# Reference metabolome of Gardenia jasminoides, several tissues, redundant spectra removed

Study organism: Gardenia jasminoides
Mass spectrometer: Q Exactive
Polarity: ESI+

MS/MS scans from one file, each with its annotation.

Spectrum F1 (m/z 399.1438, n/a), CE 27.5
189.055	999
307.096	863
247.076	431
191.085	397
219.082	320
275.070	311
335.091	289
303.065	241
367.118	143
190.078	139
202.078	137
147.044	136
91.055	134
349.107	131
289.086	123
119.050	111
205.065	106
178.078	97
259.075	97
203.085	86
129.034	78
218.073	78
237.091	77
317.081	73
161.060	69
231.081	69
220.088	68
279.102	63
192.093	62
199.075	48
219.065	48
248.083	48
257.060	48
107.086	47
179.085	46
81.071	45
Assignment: C22H23O7+; most likely C22H22O7 as [M+H]+. No structure assigned.
Fragment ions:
  81.071 C6H9+
  91.055 C7H7+
  107.086 C8H11+
  119.050 C8H7O+
  129.034 C9H5O+
  147.044 C9H7O2+
  161.060 C10H9O2+
  179.085 C14H11+
  189.055 C11H9O3+
  190.078 C15H10+•
  191.085 C15H11+
  199.075 C13H11O2+
  202.078 C16H10+•
  203.085 C16H11+ (C6H12O7 lost)
  205.065 C15H9O+ (C7H14O6 lost)
  219.065 C12H11O4+ (C10H12O3 lost)
  219.082 C16H11O+ (C6H12O6 lost)
  231.081 C17H11O+ (C5H12O6 lost)
  237.091 C16H13O2+ (C6H10O5 lost)
  247.076 C17H11O2+ (C5H12O5 lost)
  279.102 C18H15O3+ (C4H8O4 lost)
  289.086 C19H13O3+ (C3H10O4 lost)
  303.065 C19H11O4+ (C3H12O3 lost)
  307.096 C19H15O4+ (C3H8O3 lost)
  317.081 C20H13O4+ (C2H10O3 lost)
  335.091 C20H15O5+ (C2H8O2 lost)
  367.118 C21H19O6+ (CH4O lost)

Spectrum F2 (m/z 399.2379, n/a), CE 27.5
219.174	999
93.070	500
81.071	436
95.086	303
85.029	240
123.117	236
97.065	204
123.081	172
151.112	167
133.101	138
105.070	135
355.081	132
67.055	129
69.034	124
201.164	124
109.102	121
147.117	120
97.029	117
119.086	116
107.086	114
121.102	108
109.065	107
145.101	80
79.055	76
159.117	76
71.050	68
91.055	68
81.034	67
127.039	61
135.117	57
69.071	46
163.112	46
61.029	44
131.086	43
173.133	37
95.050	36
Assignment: C21H35O7+; most likely C21H34O7 as [M+H]+. No structure assigned. Class: Prenol lipids.
Fragment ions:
  61.029 C2H5O2+
  67.055 C5H7+
  69.034 C4H5O+
  69.071 C5H9+
  71.050 C4H7O+
  79.055 C6H7+
  81.034 C5H5O+
  81.071 C6H9+
  85.029 C4H5O2+
  91.055 C7H7+
  93.070 C7H9+
  95.086 C7H11+
  97.029 C5H5O2+
  97.065 C6H9O+
  105.070 C8H9+
  107.086 C8H11+
  109.065 C7H9O+
  109.102 C8H13+
  119.086 C9H11+
  121.102 C9H13+
  123.081 C8H11O+
  123.117 C9H15+
  127.039 C6H7O3+
  131.086 C10H11+
  133.101 C10H13+
  135.117 C10H15+
  145.101 C11H13+
  147.117 C11H15+
  151.112 C10H15O+
  159.117 C12H15+
  163.112 C11H15O+
  201.164 C15H21+ (C6H14O7 lost)
  219.174 C15H23O+ (C6H12O6 lost)

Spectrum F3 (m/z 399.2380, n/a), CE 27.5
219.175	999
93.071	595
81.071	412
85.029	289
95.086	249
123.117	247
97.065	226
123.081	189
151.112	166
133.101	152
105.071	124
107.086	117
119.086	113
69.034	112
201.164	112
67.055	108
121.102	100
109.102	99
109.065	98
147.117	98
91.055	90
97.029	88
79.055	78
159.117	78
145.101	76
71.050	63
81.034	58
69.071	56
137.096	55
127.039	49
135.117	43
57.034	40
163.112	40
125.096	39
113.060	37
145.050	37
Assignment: C21H35O7+; most likely C21H34O7 as [M+H]+. No structure assigned. Class: Prenol lipids.
Fragment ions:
  57.034 C3H5O+
  67.055 C5H7+
  69.034 C4H5O+
  69.071 C5H9+
  71.050 C4H7O+
  79.055 C6H7+
  81.034 C5H5O+
  81.071 C6H9+
  85.029 C4H5O2+
  91.055 C7H7+
  93.071 C7H9+
  95.086 C7H11+
  97.029 C5H5O2+
  97.065 C6H9O+
  105.071 C8H9+
  107.086 C8H11+
  109.065 C7H9O+
  109.102 C8H13+
  119.086 C9H11+
  121.102 C9H13+
  123.081 C8H11O+
  123.117 C9H15+
  127.039 C6H7O3+
  133.101 C10H13+
  135.117 C10H15+
  137.096 C9H13O+
  145.101 C11H13+
  147.117 C11H15+
  151.112 C10H15O+
  159.117 C12H15+
  163.112 C11H15O+
  201.164 C15H21+ (C6H14O7 lost)
  219.175 C15H23O+ (C6H12O6 lost)

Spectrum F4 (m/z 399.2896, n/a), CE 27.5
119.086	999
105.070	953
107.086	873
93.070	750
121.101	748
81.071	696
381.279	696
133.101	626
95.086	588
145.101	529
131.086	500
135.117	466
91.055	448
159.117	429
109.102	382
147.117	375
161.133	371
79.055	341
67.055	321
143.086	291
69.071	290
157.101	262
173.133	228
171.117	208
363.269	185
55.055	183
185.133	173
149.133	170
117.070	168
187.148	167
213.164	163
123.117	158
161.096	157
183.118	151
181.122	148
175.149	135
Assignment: Level 3: related to the [M+H-H2O]+ ion of 9-acetyl-17-hydroxy-10,14-dimethyl-20-oxahexacyclo[11.9.0.0<2,10>.0<4,9>.0<14, 19>.0<19,21>]docosane, CC(=O)C12CCCCC1CC1C3CC4OC45CC(O)CCC5(C)C3CCC12C, with +CH2O (+30.0106 Da). Ion formula C26H39O3+. Treat the relationship as a lead only.
Fragment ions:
  67.055 C5H7+
  79.055 C6H7+
  81.071 C6H9+
  91.055 C7H7+
  93.070 C7H9+
  95.086 C7H11+
  105.070 C8H9+
  107.086 C8H11+
  109.102 C8H13+
  117.070 C9H9+
  119.086 C9H11+
  121.101 C9H13+
  131.086 C10H11+
  133.101 C10H13+
  135.117 C10H15+
  143.086 C11H11+
  145.101 C11H13+
  147.117 C11H15+
  149.133 C11H17+
  157.101 C12H13+
  159.117 C12H15+
  161.096 C11H13O+
  161.133 C12H17+
  171.117 C13H15+
  173.133 C13H17+
  175.149 C13H19+
  181.122 C11H17O2+
  183.118 C14H15+
  185.133 C14H17+
  187.148 C14H19+
  213.164 C16H21+ (C10H18O3 lost)
  363.269 C26H35O+ (2 H2O lost)
  381.279 C26H37O2+ (H2O lost)

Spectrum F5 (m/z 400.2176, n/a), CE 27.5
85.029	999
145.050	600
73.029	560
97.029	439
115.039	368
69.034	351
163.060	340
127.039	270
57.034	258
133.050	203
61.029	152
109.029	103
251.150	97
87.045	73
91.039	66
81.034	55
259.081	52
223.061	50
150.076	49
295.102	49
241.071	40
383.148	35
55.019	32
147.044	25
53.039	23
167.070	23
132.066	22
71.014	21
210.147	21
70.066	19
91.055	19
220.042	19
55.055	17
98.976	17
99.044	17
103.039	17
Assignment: C16H34NO10+; most likely C16H30O10 as [M+NH4]+. No structure assigned.
Fragment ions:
  57.034 C3H5O+
  61.029 C2H5O2+
  69.034 C4H5O+
  73.029 C3H5O2+
  81.034 C5H5O+
  85.029 C4H5O2+
  87.045 C4H7O2+
  91.039 C3H7O3+
  97.029 C5H5O2+
  109.029 C6H5O2+
  115.039 C5H7O3+
  127.039 C6H7O3+
  133.050 C5H9O4+
  145.050 C6H9O4+
  150.076 C5H12NO4+
  163.060 C6H11O5+
  251.150 C11H23O6+ (C5H11NO4 lost)
Possible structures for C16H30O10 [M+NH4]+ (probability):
  CC(C)CCOC1OC(COC2OCC(O)C(O)C2O)C(O)C(O)C1O: 0.10
  CCCCCOC1OC(COC2OCC(O)C(O)C2O)C(O)C(O)C1O (in silico): 0.08
  none of these: 0.82

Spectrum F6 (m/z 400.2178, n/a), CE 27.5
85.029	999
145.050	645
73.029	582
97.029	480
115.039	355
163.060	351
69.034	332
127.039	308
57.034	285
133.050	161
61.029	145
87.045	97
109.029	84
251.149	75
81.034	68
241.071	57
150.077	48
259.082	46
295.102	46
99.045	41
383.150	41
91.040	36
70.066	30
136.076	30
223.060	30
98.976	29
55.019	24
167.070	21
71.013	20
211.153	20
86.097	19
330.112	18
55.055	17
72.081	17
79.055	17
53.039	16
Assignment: C16H34NO10+; most likely C16H30O10 as [M+NH4]+. No structure assigned. Class: Fatty Acyls.
Fragment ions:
  57.034 C3H5O+
  61.029 C2H5O2+
  69.034 C4H5O+
  73.029 C3H5O2+
  81.034 C5H5O+
  85.029 C4H5O2+
  87.045 C4H7O2+
  97.029 C5H5O2+
  99.045 C5H7O2+
  109.029 C6H5O2+
  115.039 C5H7O3+
  127.039 C6H7O3+
  133.050 C5H9O4+
  145.050 C6H9O4+
  150.077 C5H12NO4+
  163.060 C6H11O5+
  251.149 C11H23O6+ (C5H11NO4 lost)
Possible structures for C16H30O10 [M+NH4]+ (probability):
  CC(C)CCOC1OC(COC2OCC(O)C(O)C2O)C(O)C(O)C1O: 0.10
  CCCCCOC1OC(COC2OCC(O)C(O)C2O)C(O)C(O)C1O (in silico): 0.08
  none of these: 0.82

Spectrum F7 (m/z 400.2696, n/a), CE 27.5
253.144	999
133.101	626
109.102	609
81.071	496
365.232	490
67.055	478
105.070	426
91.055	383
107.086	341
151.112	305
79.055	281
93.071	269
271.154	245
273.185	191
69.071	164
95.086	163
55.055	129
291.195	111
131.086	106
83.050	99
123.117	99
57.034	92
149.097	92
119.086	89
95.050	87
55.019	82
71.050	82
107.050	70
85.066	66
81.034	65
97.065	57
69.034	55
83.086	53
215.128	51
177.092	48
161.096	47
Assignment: C21H38NO6+; most likely C21H34O6 as [M+NH4]+. No structure assigned.
Fragment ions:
  55.019 C3H3O+
  55.055 C4H7+
  57.034 C3H5O+
  67.055 C5H7+
  69.034 C4H5O+
  69.071 C5H9+
  71.050 C4H7O+
  79.055 C6H7+
  81.034 C5H5O+
  81.071 C6H9+
  83.050 C5H7O+
  83.086 C6H11+
  85.066 C5H9O+
  91.055 C7H7+
  93.071 C7H9+
  95.050 C6H7O+
  95.086 C7H11+
  97.065 C6H9O+
  105.070 C8H9+
  107.050 C7H7O+
  107.086 C8H11+
  109.102 C8H13+
  119.086 C9H11+
  123.117 C9H15+
  131.086 C10H11+
  133.101 C10H13+
  149.097 C10H13O+
  151.112 C10H15O+
  161.096 C11H13O+
  177.092 C11H13O2+
  215.128 C11H19O4+ (C10H19NO2 lost)
  253.144 C14H21O4+ (C7H17NO2 lost)
  271.154 C14H23O5+ (C7H15NO lost)
  273.185 C18H25O2+ (C3H13NO4 lost)
  291.195 C18H27O3+ (C3H11NO3 lost)
  365.232 C21H33O5+ (H2O + NH3 lost)

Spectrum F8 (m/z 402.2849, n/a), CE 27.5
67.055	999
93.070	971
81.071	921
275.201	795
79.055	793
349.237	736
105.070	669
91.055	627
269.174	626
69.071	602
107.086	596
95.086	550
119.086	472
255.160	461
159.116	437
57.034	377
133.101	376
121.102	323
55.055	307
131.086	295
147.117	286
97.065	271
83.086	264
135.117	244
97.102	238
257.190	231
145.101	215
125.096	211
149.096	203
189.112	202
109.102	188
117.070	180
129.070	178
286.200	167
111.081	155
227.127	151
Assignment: C21H40NO6+; most likely C21H36O6 as [M+NH4]+. No structure assigned.
Fragment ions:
  55.055 C4H7+
  57.034 C3H5O+
  67.055 C5H7+
  69.071 C5H9+
  79.055 C6H7+
  81.071 C6H9+
  83.086 C6H11+
  91.055 C7H7+
  93.070 C7H9+
  95.086 C7H11+
  97.065 C6H9O+
  97.102 C7H13+
  105.070 C8H9+
  107.086 C8H11+
  109.102 C8H13+
  111.081 C7H11O+
  117.070 C9H9+
  119.086 C9H11+
  121.102 C9H13+
  125.096 C8H13O+
  129.070 C10H9+
  131.086 C10H11+
  133.101 C10H13+
  135.117 C10H15+
  145.101 C11H13+
  147.117 C11H15+
  149.096 C10H13O+
  159.116 C12H15+
  189.112 C9H17O4+
  227.127 C12H19O4+ (C9H21NO2 lost)
  255.160 C14H23O4+ (C7H17NO2 lost)
  257.190 C18H25O+ (C3H15NO5 lost)
  269.174 C15H25O4+ (C6H15NO2 lost)
  275.201 C18H27O2+ (C3H13NO4 lost)
  349.237 C21H33O4+ (2 H2O + NH3 lost)

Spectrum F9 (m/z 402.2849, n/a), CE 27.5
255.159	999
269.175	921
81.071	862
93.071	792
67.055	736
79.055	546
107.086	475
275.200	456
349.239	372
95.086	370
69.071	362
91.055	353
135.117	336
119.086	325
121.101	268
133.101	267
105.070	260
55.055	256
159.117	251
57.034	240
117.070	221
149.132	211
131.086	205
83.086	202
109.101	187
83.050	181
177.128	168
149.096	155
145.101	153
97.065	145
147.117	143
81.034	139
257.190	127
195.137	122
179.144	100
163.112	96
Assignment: C21H40NO6+; most likely C21H36O6 as [M+NH4]+. No structure assigned.
Fragment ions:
  55.055 C4H7+
  57.034 C3H5O+
  67.055 C5H7+
  69.071 C5H9+
  79.055 C6H7+
  81.034 C5H5O+
  81.071 C6H9+
  83.050 C5H7O+
  83.086 C6H11+
  91.055 C7H7+
  93.071 C7H9+
  95.086 C7H11+
  97.065 C6H9O+
  105.070 C8H9+
  107.086 C8H11+
  109.101 C8H13+
  117.070 C9H9+
  119.086 C9H11+
  121.101 C9H13+
  131.086 C10H11+
  133.101 C10H13+
  135.117 C10H15+
  145.101 C11H13+
  147.117 C11H15+
  149.096 C10H13O+
  149.132 C11H17+
  159.117 C12H15+
  163.112 C11H15O+
  177.128 C12H17O+
  179.144 C12H19O+
  255.159 C14H23O4+ (C7H17NO2 lost)
  257.190 C18H25O+ (C3H15NO5 lost)
  269.175 C15H25O4+ (C6H15NO2 lost)
  275.200 C18H27O2+ (C3H13NO4 lost)
  349.239 C21H33O4+ (2 H2O + NH3 lost)

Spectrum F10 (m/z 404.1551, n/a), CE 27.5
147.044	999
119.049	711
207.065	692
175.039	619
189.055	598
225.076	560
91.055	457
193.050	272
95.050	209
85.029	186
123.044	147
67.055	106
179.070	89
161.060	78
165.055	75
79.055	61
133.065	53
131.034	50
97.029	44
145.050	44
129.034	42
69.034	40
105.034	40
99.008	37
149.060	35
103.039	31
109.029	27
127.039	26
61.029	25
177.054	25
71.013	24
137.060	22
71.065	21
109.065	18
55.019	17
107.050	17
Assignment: Level 3: related to the [M+NH4]+ ion of Feretoside, COC(=O)C1=COC(OC2OC(CO)C(O)C(O)C2O)C2C(CO)=CC(O)C12, with -H2O (-18.0106 Da). Ion formula C17H26NO10+. The link is tentative.
Fragment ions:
  79.055 C6H7+
  85.029 C4H5O2+
  91.055 C7H7+
  95.050 C6H7O+
  97.029 C5H5O2+
  103.039 C4H7O3+
  105.034 C7H5O+
  109.029 C6H5O2+
  119.049 C8H7O+
  123.044 C7H7O2+
  127.039 C6H7O3+
  129.034 C9H5O+
  131.034 C5H7O4+
  133.065 C9H9O+
  145.050 C6H9O4+
  147.044 C9H7O2+
  149.060 C9H9O2+
  161.060 C10H9O2+
  165.055 C9H9O3+
  175.039 C10H7O3+
  177.054 C10H9O3+
  179.070 C10H11O3+
  189.055 C11H9O3+
  193.050 C10H9O4+
  207.065 C11H11O4+ (C6H15NO6 lost)
  225.076 C11H13O5+ (C6H13NO5 lost)

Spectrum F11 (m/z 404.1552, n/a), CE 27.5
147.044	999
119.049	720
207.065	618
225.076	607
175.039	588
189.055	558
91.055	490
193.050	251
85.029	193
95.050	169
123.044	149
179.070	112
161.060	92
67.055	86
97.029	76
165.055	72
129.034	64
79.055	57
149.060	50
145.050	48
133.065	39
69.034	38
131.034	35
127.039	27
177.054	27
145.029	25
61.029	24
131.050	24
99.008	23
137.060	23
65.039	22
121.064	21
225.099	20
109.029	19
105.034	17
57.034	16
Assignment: C17H26NO10+; most likely C17H22O10 as [M+NH4]+. No structure assigned.
Fragment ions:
  67.055 C5H7+
  79.055 C6H7+
  85.029 C4H5O2+
  91.055 C7H7+
  95.050 C6H7O+
  97.029 C5H5O2+
  119.049 C8H7O+
  123.044 C7H7O2+
  129.034 C9H5O+
  145.050 C6H9O4+
  147.044 C9H7O2+
  149.060 C9H9O2+
  161.060 C10H9O2+
  165.055 C9H9O3+
  175.039 C10H7O3+
  179.070 C10H11O3+
  189.055 C11H9O3+
  193.050 C10H9O4+
  207.065 C11H11O4+ (C6H15NO6 lost)
  225.076 C11H13O5+ (C6H13NO5 lost)
Possible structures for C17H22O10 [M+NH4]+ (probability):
  COC(=O)C1=COC(OC2OC(CO)C(O)C(O)C2O)C2C(C=O)=CCC12: 0.21
  COC(=O)C1=COC(OC2OC(CO)C(O)C(O)C2O)C2C1C=CC21CO1 (in silico): 0.13
  none of these: 0.66

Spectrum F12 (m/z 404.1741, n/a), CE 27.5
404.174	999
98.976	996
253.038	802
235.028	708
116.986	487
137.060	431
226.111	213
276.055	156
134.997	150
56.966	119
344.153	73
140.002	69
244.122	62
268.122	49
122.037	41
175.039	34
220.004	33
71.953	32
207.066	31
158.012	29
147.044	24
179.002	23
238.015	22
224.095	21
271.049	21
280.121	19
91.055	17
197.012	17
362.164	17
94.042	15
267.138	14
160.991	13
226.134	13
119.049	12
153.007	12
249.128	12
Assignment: Not annotated.

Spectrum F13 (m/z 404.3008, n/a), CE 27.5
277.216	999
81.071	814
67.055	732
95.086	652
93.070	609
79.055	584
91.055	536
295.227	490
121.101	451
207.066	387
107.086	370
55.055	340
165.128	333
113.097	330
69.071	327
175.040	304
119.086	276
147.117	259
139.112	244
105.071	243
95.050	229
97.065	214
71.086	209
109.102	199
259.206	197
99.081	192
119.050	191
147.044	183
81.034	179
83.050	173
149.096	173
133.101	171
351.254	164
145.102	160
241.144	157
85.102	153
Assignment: C21H42NO6+; most likely C21H38O6 as [M+NH4]+. No structure assigned.
Fragment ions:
  55.055 C4H7+
  67.055 C5H7+
  69.071 C5H9+
  71.086 C5H11+
  79.055 C6H7+
  81.034 C5H5O+
  81.071 C6H9+
  83.050 C5H7O+
  85.102 C6H13+
  91.055 C7H7+
  93.070 C7H9+
  95.050 C6H7O+
  95.086 C7H11+
  97.065 C6H9O+
  99.081 C6H11O+
  105.071 C8H9+
  107.086 C8H11+
  109.102 C8H13+
  113.097 C7H13O+
  119.050 C8H7O+
  119.086 C9H11+
  121.101 C9H13+
  133.101 C10H13+
  139.112 C9H15O+
  145.102 C11H13+
  147.044 C9H7O2+
  147.117 C11H15+
  149.096 C10H13O+
  165.128 C11H17O+
  259.206 C18H27O+ (C3H15NO5 lost)
  277.216 C18H29O2+ (C3H13NO4 lost)
  295.227 C18H31O3+ (C3H11NO3 lost)
  351.254 C21H35O4+ (2 H2O + NH3 lost)

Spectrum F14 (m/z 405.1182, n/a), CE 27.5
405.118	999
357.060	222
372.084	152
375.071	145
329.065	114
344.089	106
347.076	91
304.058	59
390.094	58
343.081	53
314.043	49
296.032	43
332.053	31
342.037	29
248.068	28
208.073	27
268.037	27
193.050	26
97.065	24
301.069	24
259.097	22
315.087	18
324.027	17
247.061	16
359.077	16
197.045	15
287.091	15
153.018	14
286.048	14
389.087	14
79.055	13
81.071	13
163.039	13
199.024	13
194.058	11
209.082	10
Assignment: C20H21O9+; most likely C20H20O9 as [M+H]+. No structure assigned. Class: Flavonoids.
Fragment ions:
  79.055 C6H7+
  81.071 C6H9+
  97.065 C6H9O+
  153.018 C7H5O4+
  163.039 C9H7O3+
  193.050 C10H9O4+
  197.045 C9H9O5+
  199.024 C8H7O6+
  208.073 C11H12O4+•
  209.082 C11H13O4+ (C9H8O5 lost)
  247.061 C13H11O5+ (C7H10O4 lost)
  248.068 C13H12O5+•
  259.097 C15H15O4+ (C5H6O5 lost)
  268.037 C15H8O5+•
  287.091 C16H15O5+ (C4H6O4 lost)
  304.058 C15H12O7+•
  314.043 C16H10O7+•
  315.087 C17H15O6+ (C3H6O3 lost)
  332.053 C16H12O8+•
  343.081 C18H15O7+ (C2H6O2 lost)
  344.089 C18H16O7+•
  347.076 C17H15O8+ (C3H6O lost)
  357.060 C18H13O8+ (C2H8O lost)
  359.077 C18H15O8+ (C2H6O lost)
  372.084 C19H16O8+•
  375.071 C18H15O9+ (C2H6 lost)
  389.087 C19H17O9+ (CH4 lost)
  390.094 C19H18O9+•
  405.118 C20H21O9+ precursor

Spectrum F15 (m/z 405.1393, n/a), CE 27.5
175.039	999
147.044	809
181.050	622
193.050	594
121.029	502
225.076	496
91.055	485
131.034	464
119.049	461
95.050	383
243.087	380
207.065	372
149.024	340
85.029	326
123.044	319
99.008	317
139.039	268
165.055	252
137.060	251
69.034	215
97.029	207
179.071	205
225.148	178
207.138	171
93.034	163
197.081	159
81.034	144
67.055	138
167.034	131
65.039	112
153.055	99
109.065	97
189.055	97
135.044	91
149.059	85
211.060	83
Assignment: Composition C17H25O11+; not identified further.
Fragment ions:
  65.039 C5H5+
  67.055 C5H7+
  69.034 C4H5O+
  81.034 C5H5O+
  85.029 C4H5O2+
  91.055 C7H7+
  93.034 C6H5O+
  95.050 C6H7O+
  97.029 C5H5O2+
  99.008 C4H3O3+
  109.065 C7H9O+
  119.049 C8H7O+
  121.029 C7H5O2+
  123.044 C7H7O2+
  131.034 C5H7O4+
  135.044 C8H7O2+
  137.060 C8H9O2+
  139.039 C7H7O3+
  147.044 C9H7O2+
  149.024 C8H5O3+
  149.059 C9H9O2+
  153.055 C8H9O3+
  165.055 C9H9O3+
  167.034 C8H7O4+
  175.039 C10H7O3+
  179.071 C10H11O3+
  181.050 C9H9O4+
  189.055 C11H9O3+
  193.050 C10H9O4+
  197.081 C10H13O4+
  207.065 C11H11O4+ (C6H14O7 lost)
  207.138 C13H19O2+ (C4H6O9 lost)
  211.060 C10H11O5+ (C7H14O6 lost)
  225.076 C11H13O5+ (C6H12O6 lost)
  243.087 C11H15O6+ (C6H10O5 lost)

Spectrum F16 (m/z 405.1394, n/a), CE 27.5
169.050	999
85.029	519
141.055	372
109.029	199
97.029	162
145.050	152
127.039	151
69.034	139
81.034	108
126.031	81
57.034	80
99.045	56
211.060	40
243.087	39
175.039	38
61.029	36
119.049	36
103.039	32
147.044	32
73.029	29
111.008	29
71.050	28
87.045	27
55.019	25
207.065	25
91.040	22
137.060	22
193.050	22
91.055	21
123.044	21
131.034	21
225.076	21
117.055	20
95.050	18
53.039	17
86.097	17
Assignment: C17H25O11+; most likely C17H24O11 as [M+H]+. No structure assigned.
Fragment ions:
  57.034 C3H5O+
  69.034 C4H5O+
  81.034 C5H5O+
  85.029 C4H5O2+
  97.029 C5H5O2+
  99.045 C5H7O2+
  109.029 C6H5O2+
  127.039 C6H7O3+
  141.055 C7H9O3+
  145.050 C6H9O4+
  169.050 C8H9O4+
  211.060 C10H11O5+ (C7H14O6 lost)

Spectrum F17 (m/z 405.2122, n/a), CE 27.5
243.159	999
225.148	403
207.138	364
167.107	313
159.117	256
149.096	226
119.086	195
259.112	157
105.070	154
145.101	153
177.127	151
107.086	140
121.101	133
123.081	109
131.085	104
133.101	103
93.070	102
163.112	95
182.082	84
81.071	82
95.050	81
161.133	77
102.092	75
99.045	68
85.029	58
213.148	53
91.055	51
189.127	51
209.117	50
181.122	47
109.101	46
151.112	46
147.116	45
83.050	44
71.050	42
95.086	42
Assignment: C19H33O9+; most likely C19H32O9 as [M+H]+. No structure assigned.
Fragment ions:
  71.050 C4H7O+
  81.071 C6H9+
  83.050 C5H7O+
  85.029 C4H5O2+
  91.055 C7H7+
  93.070 C7H9+
  95.050 C6H7O+
  95.086 C7H11+
  99.045 C5H7O2+
  105.070 C8H9+
  107.086 C8H11+
  109.101 C8H13+
  119.086 C9H11+
  121.101 C9H13+
  123.081 C8H11O+
  131.085 C10H11+
  133.101 C10H13+
  145.101 C11H13+
  147.116 C11H15+
  149.096 C10H13O+
  151.112 C10H15O+
  159.117 C12H15+
  161.133 C12H17+
  163.112 C11H15O+
  167.107 C10H15O2+
  177.127 C12H17O+
  189.127 C13H17O+
  207.138 C13H19O2+ (C6H14O7 lost)
  209.117 C12H17O3+ (C7H16O6 lost)
  213.148 C12H21O3+ (C7H12O6 lost)
  225.148 C13H21O3+ (C6H12O6 lost)
  243.159 C13H23O4+ (C6H10O5 lost)

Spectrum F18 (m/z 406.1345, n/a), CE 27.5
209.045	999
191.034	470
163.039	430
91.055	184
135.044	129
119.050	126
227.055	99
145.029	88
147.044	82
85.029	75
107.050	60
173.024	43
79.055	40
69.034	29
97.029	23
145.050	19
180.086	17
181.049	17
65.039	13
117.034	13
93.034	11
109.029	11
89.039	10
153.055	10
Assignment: C16H24NO11+; most likely C16H20O11 as [M+NH4]+. No structure assigned.
Fragment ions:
  79.055 C6H7+
  85.029 C4H5O2+
  91.055 C7H7+
  107.050 C7H7O+
  119.050 C8H7O+
  135.044 C8H7O2+
  145.029 C9H5O2+
  147.044 C9H7O2+
  163.039 C9H7O3+
  191.034 C10H7O4+
  209.045 C10H9O5+ (C6H15NO6 lost)
  227.055 C10H11O6+ (C6H13NO5 lost)
Possible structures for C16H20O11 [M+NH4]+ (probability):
  O=C(O)C1=COC(OC2OC(CO)C(O)C(O)C2O)C2C(C(=O)O)C=CC12 (in silico): 0.15
  none of these: 0.85
